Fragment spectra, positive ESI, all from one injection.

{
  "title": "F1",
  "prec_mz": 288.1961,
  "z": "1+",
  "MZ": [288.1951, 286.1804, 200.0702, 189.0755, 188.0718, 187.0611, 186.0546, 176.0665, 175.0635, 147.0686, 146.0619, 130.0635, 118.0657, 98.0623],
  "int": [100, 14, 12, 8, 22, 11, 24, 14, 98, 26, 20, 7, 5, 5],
  "assignment": ["C18H26NO2+ (precursor)", "", "", "", "", "", "", "", "", "", "", "C9H8N+ (C9H18O2 lost)", "C8H8N+ (C10H18O2 lost)", ""]
}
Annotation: Ion formula C18H26NO2+; adduct and structure open. Retention 512 s.

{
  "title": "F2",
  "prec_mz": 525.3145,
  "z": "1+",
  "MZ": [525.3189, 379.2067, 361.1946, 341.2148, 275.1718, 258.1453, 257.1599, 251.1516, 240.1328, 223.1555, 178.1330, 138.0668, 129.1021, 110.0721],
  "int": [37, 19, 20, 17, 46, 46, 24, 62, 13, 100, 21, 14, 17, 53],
  "assignment": ["C23H41N8O6+ (precursor)", "", "", "", "", "", "C11H21N4O3+", "C17H19N2+", "C11H18N3O3+", "C11H19N4O+", "C10H16N3+", "", "C6H13N2O+", ""]
}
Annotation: Ion C23H41N8O6+, likely [M+H]+ of C23H40N8O6; structure open. Retention 25 s.

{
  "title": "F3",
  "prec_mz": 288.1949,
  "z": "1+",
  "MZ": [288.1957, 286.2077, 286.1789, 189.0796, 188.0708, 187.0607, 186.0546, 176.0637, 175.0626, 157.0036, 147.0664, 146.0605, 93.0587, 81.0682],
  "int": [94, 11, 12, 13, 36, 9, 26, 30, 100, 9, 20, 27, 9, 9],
  "assignment": ["C18H26NO2+ (precursor)", "", "", "", "C11H10NO2+ (C7H16 lost)", "", "", "", "", "", "", "C9H8NO+ (C9H18O lost)", "", ""]
}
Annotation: Ion formula C18H26NO2+; adduct and structure open. Retention 411 s.

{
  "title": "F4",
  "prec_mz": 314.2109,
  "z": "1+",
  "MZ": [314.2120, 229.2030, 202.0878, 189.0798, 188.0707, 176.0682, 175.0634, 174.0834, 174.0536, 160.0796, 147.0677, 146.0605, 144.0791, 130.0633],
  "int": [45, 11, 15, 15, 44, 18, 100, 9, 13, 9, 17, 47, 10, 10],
  "assignment": ["C20H28NO2+ (precursor)", "", "", "", "C11H10NO2+ (C9H18 lost)", "", "", "", "C10H8NO2+ (C10H20 lost)", "", "", "C9H8NO+ (C11H20O lost)", "C10H10N+ (C10H18O2 lost)", ""]
}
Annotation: Ion C20H28NO2+, likely [M+H]+ of C20H27NO2; structure open. Class: Quinolines and derivatives. Retention 718 s.

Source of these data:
Source given for the study: Homo sapiens
Mass spectrometer: maXis
Study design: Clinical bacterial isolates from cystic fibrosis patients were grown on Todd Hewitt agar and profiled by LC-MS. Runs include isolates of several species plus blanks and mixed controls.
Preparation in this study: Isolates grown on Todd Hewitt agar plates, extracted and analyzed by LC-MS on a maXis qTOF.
This injection: material: clinical isolate from cystic fibrosis patient; medium: Todd Hewitt agar
Study: CF Strains Todd Hewitt Agar
